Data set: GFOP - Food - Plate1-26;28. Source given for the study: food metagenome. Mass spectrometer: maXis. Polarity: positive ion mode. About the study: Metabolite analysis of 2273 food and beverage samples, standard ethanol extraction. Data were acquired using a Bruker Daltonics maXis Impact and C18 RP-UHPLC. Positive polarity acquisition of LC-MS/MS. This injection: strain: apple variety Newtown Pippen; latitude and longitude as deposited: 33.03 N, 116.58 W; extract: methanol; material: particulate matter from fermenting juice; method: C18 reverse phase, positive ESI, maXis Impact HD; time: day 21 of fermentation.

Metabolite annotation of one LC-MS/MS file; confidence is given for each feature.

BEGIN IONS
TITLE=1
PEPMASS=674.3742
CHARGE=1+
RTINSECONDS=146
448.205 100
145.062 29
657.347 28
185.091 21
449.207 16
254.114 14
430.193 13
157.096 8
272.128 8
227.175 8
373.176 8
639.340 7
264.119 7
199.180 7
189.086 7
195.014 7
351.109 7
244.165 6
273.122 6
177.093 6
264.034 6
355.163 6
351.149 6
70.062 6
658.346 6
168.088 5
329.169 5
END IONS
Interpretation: Ion C32H53N5NaO9+; neutral C32H53N5O9, RDBE 9; structure open.
Peak formulas, by exact mass: m/z 145.062 C8H10NaO+ | m/z 168.088 C6H10N5O+ | m/z 185.091 C8H13N2O3+ | m/z 189.086 C7H13N2O4+ | m/z 199.180 C11H23N2O+ | m/z 227.175 C12H23N2O2+ | m/z 244.165 C11H22N3O3+ | m/z 272.128 C16H18NO3+ | m/z 273.122 C15H17N2O3+ | m/z 373.176 C20H25N2O5+ | m/z 657.347 C32H50N4NaO9+ loss of NH3

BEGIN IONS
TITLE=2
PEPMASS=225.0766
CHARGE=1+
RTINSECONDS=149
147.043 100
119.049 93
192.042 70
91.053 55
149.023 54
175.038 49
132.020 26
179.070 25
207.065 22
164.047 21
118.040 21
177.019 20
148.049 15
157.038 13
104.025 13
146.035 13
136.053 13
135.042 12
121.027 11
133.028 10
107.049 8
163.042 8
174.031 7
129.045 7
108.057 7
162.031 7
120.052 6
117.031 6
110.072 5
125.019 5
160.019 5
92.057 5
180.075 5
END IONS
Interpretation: Formula C11H12O5, ion [M+H]+. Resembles Sinapic acid (COc1cc(C=CC(=O)O)cc(OC)c1O) but not peak for peak; possibly an isomer. Class: Phenylpropanoids and polyketides / Cinnamic acids and derivatives.
Peak formulas, by exact mass: m/z 104.025 C7H4O+• | m/z 107.049 C7H7O+ | m/z 119.049 C8H7O+ | m/z 121.027 C7H5O2+ | m/z 146.035 C9H6O2+• | m/z 147.043 C9H7O2+ loss of C2H6O3 | m/z 149.023 C8H5O3+ loss of C3H8O2 | m/z 164.047 C9H8O3+• | m/z 175.038 C10H7O3+ loss of CH6O2 | m/z 177.019 C9H5O4+ loss of C2H8O | m/z 179.070 C10H11O3+ loss of CH2O2 | m/z 192.042 C10H8O4+• | m/z 207.065 C11H11O4+ loss of H2O

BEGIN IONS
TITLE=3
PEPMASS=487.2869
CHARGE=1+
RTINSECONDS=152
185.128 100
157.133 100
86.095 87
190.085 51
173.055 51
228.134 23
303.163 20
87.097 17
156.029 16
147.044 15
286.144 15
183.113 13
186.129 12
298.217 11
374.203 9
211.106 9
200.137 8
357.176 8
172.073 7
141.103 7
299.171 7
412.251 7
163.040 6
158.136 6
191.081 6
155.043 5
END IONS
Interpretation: C21H39N6O7+; most likely C21H38N6O7 as [M+H]+. No structure assigned. Class: Polypeptides.
Peak formulas, by exact mass: m/z 141.103 C7H13N2O+ | m/z 147.044 C9H7O2+ | m/z 156.029 C6H6NO4+ | m/z 157.133 C8H17N2O+ | m/z 173.055 C6H9N2O4+ | m/z 183.113 C9H15N2O2+ | m/z 185.128 C9H17N2O2+ | m/z 190.085 C9H10N4O+• | m/z 191.081 C10H11N2O2+ | m/z 228.134 C10H18N3O3+ | m/z 299.171 C13H23N4O4+ | m/z 357.176 C15H25N4O6+ | m/z 374.203 C15H28N5O6+

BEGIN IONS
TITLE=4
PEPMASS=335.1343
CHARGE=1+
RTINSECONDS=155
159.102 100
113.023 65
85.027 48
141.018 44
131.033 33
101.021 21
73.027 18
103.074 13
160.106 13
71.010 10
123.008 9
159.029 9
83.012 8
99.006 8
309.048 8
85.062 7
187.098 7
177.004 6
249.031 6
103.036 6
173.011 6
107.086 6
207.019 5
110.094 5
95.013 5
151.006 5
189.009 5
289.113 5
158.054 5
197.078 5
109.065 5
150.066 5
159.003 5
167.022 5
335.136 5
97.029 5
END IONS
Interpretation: Ion formula C14H23O9+; adduct and structure open.
Peak formulas, by exact mass: m/z 73.027 C3H5O2+ | m/z 83.012 C4H3O2+ | m/z 95.013 C5H3O2+ | m/z 97.029 C5H5O2+ | m/z 109.065 C7H9O+ | m/z 113.023 C5H5O3+ | m/z 131.033 C5H7O4+ | m/z 141.018 C6H5O4+ | m/z 159.029 C6H7O5+ | m/z 159.102 C8H15O3+ | m/z 335.136 C14H23O9+ precursor

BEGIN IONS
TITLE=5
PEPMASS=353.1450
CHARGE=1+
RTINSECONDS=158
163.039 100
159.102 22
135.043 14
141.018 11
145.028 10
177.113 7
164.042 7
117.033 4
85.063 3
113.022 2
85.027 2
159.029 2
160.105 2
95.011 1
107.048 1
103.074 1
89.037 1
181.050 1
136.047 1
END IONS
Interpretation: C14H25O10+; most likely C14H24O10 as [M+H]+. No structure assigned.
Peak formulas, by exact mass: m/z 135.043 C8H7O2+ | m/z 141.018 C6H5O4+ | m/z 145.028 C9H5O2+ | m/z 159.102 C8H15O3+ | m/z 163.039 C9H7O3+ | m/z 177.113 C8H17O4+

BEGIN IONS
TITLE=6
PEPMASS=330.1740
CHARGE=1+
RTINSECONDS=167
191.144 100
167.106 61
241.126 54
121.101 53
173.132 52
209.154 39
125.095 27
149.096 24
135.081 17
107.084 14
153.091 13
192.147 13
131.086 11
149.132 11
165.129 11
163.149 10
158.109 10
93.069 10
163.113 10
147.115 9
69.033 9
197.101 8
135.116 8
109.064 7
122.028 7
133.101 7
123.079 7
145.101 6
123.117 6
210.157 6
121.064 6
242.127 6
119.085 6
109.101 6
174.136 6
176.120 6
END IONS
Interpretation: Ion formula C16H28NO4S+; adduct and structure open.
Peak formulas, by exact mass: m/z 69.033 C4H5O+ | m/z 93.069 C7H9+ | m/z 109.064 C7H9O+ | m/z 109.101 C8H13+ | m/z 119.085 C9H11+ | m/z 121.064 C8H9O+ | m/z 121.101 C9H13+ | m/z 122.028 C3H8NO2S+ | m/z 123.117 C9H15+ | m/z 125.095 C8H13O+ | m/z 131.086 C10H11+ | m/z 133.101 C10H13+ | m/z 135.081 C9H11O+ | m/z 135.116 C10H15+ | m/z 145.101 C11H13+ | m/z 149.096 C10H13O+ | m/z 149.132 C11H17+ | m/z 153.091 C9H13O2+ | m/z 167.106 C10H15O2+ | m/z 173.132 C13H17+ | m/z 191.144 C13H19O+ | m/z 209.154 C13H21O2+ | m/z 241.126 C13H21O2S+ loss of C3H7NO2

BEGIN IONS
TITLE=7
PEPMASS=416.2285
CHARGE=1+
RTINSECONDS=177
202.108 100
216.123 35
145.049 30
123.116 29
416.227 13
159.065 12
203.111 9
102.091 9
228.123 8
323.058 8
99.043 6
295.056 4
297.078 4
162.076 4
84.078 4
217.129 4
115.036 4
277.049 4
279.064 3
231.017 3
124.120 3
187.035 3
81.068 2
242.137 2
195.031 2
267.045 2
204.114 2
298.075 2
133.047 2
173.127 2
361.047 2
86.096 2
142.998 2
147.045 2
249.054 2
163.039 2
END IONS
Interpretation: C20H34NO8+; most likely C20H33NO8 as [M+H]+. No structure assigned.
Ranked candidates for C20H33NO8 [M+H]+: COC(=O)CCC(=O)OC1CC(C)(C)N(CCOC(=O)CCC(=O)O)C(C)(C)C1 (in silico) 0.21 | other 0.79
Peak formulas, by exact mass: m/z 99.043 C5H7O2+ | m/z 102.091 C5H12NO+ | m/z 123.116 C9H15+ | m/z 145.049 C6H9O4+ | m/z 159.065 C7H11O4+ | m/z 162.076 C6H12NO4+ | m/z 202.108 C9H16NO4+ | m/z 216.123 C10H18NO4+ | m/z 228.123 C11H18NO4+ | m/z 416.227 C20H34NO8+ precursor

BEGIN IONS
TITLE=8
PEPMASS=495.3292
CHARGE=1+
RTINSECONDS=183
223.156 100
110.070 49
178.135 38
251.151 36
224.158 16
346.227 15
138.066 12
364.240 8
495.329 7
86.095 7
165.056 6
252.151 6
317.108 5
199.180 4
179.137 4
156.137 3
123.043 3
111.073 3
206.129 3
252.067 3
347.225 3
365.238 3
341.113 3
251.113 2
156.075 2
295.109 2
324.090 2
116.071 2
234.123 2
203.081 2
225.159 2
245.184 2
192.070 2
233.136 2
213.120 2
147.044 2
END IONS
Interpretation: C24H43N6O5+; most likely C24H42N6O5 as [M+H]+. No structure assigned.
Peak formulas, by exact mass: m/z 110.070 C5H8N3+ | m/z 138.066 C6H8N3O+ | m/z 178.135 C12H18O+• | m/z 199.180 C11H23N2O+ | m/z 223.156 C13H21NO2+• | m/z 251.151 C12H19N4O2+ | m/z 346.227 C23H28N3+ | m/z 495.329 C24H43N6O5+ precursor

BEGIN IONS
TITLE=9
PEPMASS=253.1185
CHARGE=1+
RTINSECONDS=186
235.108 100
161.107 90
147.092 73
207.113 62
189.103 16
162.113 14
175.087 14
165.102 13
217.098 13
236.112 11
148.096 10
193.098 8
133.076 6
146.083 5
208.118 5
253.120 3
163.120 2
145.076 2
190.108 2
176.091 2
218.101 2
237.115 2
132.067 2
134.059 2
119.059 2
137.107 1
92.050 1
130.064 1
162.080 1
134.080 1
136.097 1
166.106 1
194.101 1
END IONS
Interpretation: C12H17N2O4+; most likely C12H16N2O4 as [M+H]+. No structure assigned. Class: Diazines.
Ranked candidates for C12H16N2O4 [M+H]+: 3-ethyl-2,5-pyrazinedipropanoic acid, CCc1nc(CCC(=O)O)cnc1CCC(=O)O 0.43 | Cc1nc(CCC(=O)O)c(C)nc1CCC(=O)O 0.11 | O=C(O)CCCc1cnc(CCCC(=O)O)cn1 (in silico) 0.03 | other 0.43
Peak formulas, by exact mass: m/z 133.076 C8H9N2+ | m/z 147.092 C9H11N2+ | m/z 161.107 C10H13N2+ loss of C2H4O4 | m/z 165.102 C9H13N2O+ loss of C3H4O3 | m/z 175.087 C10H11N2O+ loss of C2H6O3 | m/z 189.103 C11H13N2O+ loss of CH2O2 + H2O | m/z 207.113 C11H15N2O2+ loss of CH2O2 | m/z 235.108 C12H15N2O3+ loss of H2O | m/z 253.120 C12H17N2O4+ precursor

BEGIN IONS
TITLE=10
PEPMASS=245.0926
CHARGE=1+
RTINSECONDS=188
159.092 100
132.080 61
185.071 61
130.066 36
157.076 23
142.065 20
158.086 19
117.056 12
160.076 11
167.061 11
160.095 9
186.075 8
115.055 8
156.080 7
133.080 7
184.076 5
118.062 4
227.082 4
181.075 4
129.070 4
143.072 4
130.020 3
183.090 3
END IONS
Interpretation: Ion formula C13H13N2O3+; adduct and structure open. Class: Indoles and derivatives.
Peak formulas, by exact mass: m/z 115.055 C9H7+ | m/z 117.056 C8H7N+• | m/z 132.080 C9H10N+ | m/z 142.065 C10H8N+ | m/z 156.080 C11H10N+ loss of C2H3NO3 | m/z 157.076 C10H9N2+ loss of C3H4O3 | m/z 159.092 C10H11N2+ loss of C3H2O3 | m/z 160.076 C10H10NO+ loss of C3H3NO2 | m/z 167.061 C11H7N2+ loss of C2H6O3 | m/z 184.076 C12H10NO+ loss of CH3NO2 | m/z 185.071 C11H9N2O+ loss of C2H4O2

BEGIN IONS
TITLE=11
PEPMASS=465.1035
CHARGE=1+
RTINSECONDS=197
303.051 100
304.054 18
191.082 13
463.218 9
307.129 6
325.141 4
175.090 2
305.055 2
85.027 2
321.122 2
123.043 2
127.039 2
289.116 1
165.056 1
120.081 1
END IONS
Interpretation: Ion formula C21H21O12+; adduct and structure open. Class: Flavonoids.
Peak formulas, by exact mass: m/z 303.051 C15H11O7+

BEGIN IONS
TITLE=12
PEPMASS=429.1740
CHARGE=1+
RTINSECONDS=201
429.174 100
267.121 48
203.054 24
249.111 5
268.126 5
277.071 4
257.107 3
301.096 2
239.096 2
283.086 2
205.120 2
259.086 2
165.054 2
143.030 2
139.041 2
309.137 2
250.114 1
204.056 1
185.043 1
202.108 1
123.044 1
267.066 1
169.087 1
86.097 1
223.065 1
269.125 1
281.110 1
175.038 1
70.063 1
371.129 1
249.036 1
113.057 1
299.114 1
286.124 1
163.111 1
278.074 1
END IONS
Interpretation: C18H30NaO10+; most likely C18H30O10 as [M+Na]+. No structure assigned.
Peak formulas, by exact mass: m/z 203.054 C8H11O6+ | m/z 429.174 C18H30NaO10+ precursor

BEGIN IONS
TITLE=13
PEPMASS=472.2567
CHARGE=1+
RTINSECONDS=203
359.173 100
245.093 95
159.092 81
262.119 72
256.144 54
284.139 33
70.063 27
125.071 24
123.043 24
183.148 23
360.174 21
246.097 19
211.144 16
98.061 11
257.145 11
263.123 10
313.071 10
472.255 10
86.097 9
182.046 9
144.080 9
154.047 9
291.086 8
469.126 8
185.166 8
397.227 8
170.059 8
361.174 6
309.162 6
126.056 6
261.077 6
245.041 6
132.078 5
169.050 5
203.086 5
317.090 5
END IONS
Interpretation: C24H34N5O5+; most likely C24H33N5O5 as [M+H]+. No structure assigned. Class: Polypeptides.
Ranked candidates for C24H33N5O5 [M+H]+: CC(C)CC(N)C(=O)N1CCCC1C(=O)NC(Cc1c[nH]c2ccccc12)C(=O)NCC(=O)O (in silico) 0.05 | CCC(C)C(N)C(=O)N1CCCC1C(=O)NC(Cc1c[nH]c2ccccc12)C(=O)NCC(=O)O (in silico) 0.05 | other 0.90
Peak formulas, by exact mass: m/z 86.097 C5H12N+ | m/z 98.061 C5H8NO+ | m/z 123.043 C7H7O2+ | m/z 125.071 C6H9N2O+ | m/z 144.080 C10H10N+ | m/z 159.092 C10H11N2+ | m/z 169.050 C9H5N4+ | m/z 170.059 C11H8NO+ | m/z 183.148 C10H19N2O+ | m/z 203.086 C16H11+ | m/z 211.144 C11H19N2O2+ | m/z 245.093 C16H11N3+• | m/z 256.144 C15H18N3O+ | m/z 284.139 C16H18N3O2+ | m/z 472.255 C24H34N5O5+ precursor

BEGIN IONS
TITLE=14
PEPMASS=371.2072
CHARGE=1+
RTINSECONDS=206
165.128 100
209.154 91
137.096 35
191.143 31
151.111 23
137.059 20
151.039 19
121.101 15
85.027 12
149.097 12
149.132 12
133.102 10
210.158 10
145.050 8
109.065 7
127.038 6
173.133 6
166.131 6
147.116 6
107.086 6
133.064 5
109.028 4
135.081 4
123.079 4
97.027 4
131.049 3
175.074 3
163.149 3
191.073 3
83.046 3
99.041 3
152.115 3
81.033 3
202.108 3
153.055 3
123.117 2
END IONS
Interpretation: C19H31O7+; most likely C19H30O7 as [M+H]+. No structure assigned.
Peak formulas, by exact mass: m/z 107.086 C8H11+ | m/z 109.028 C6H5O2+ | m/z 109.065 C7H9O+ | m/z 121.101 C9H13+ | m/z 127.038 C6H7O3+ | m/z 133.064 C9H9O+ | m/z 133.102 C10H13+ | m/z 135.081 C9H11O+ | m/z 137.059 C8H9O2+ | m/z 137.096 C9H13O+ | m/z 145.050 C6H9O4+ | m/z 147.116 C11H15+ | m/z 149.132 C11H17+ | m/z 151.039 C8H7O3+ | m/z 151.111 C10H15O+ | m/z 165.128 C11H17O+ | m/z 173.133 C13H17+ | m/z 191.143 C13H19O+ | m/z 209.154 C13H21O2+

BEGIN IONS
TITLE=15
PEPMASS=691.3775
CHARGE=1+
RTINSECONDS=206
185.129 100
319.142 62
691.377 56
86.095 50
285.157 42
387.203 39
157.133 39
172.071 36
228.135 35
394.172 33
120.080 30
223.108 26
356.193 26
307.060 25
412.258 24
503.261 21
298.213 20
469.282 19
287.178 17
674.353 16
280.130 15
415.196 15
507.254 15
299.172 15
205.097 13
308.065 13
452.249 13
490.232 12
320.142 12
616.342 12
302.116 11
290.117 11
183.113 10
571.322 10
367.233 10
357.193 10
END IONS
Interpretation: C32H51N8O9+; most likely C32H50N8O9 as [M+H]+. No structure assigned. Class: Polypeptides.
Peak formulas, by exact mass: m/z 120.080 C8H10N+ | m/z 157.133 C8H17N2O+ | m/z 172.071 C6H10N3O3+ | m/z 183.113 C9H15N2O2+ | m/z 185.129 C9H17N2O2+ | m/z 205.097 C11H13N2O2+ | m/z 223.108 C11H15N2O3+ | m/z 285.157 C13H17N8+ | m/z 290.117 C19H16NO2+ | m/z 319.142 C16H15N8+ | m/z 387.203 C20H27N4O4+ | m/z 394.172 C17H24N5O6+ | m/z 412.258 C24H34N3O3+ | m/z 452.249 C21H34N5O6+ | m/z 507.254 C23H35N6O7+ | m/z 571.322 C29H43N6O6+ | m/z 616.342 C30H46N7O7+ loss of C2H5NO2 | m/z 691.377 C32H51N8O9+ precursor

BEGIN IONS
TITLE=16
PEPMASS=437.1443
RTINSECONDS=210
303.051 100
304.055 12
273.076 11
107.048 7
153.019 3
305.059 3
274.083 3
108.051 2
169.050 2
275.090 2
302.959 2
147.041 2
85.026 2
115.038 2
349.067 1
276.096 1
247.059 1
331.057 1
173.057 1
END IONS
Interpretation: No confident match or formula.

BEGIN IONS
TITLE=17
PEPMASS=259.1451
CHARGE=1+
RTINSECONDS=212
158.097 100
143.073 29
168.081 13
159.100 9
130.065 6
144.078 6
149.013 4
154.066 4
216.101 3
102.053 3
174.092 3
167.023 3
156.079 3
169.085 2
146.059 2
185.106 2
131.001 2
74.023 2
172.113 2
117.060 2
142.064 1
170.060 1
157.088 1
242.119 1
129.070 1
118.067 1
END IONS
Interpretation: C15H19N2O2+; most likely C15H18N2O2 as [M+H]+. No structure assigned.
Ranked candidates for C15H18N2O2 [M+H]+: CCOC(=O)C1Cc2c([nH]c3ccccc23)C(C)N1 0.41 | CCOC(=O)C1NCc2[nH]c3ccccc3c2C1C 0.10 | CCOC(=O)C1Cc2c[nH]c3cccc(c23)C(C)N1 (in silico) 0.03 | other 0.46
Peak formulas, by exact mass: m/z 130.065 C9H8N+ | m/z 143.073 C10H9N+• | m/z 158.097 C11H12N+ | m/z 168.081 C12H10N+ loss of C3H9NO2

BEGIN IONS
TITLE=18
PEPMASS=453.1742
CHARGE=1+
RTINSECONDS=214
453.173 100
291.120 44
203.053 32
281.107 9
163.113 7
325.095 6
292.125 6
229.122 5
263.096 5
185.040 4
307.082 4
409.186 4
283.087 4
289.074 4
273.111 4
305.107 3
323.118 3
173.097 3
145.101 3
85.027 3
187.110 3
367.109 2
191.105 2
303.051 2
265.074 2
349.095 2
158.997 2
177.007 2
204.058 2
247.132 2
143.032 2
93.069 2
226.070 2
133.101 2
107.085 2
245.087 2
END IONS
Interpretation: C20H30NaO10+; most likely C20H30O10 as [M+Na]+. No structure assigned.
Peak formulas, by exact mass: m/z 85.027 C2H6NaO2+ | m/z 143.032 C4H8NaO4+ | m/z 145.101 C11H13+ | m/z 187.110 C11H16NaO+ | m/z 191.105 C12H15O2+ | m/z 203.053 C6H12NaO6+ | m/z 229.122 C15H17O2+ | m/z 247.132 C15H19O3+ | m/z 291.120 C14H20NaO5+ | m/z 453.173 C20H30NaO10+ precursor
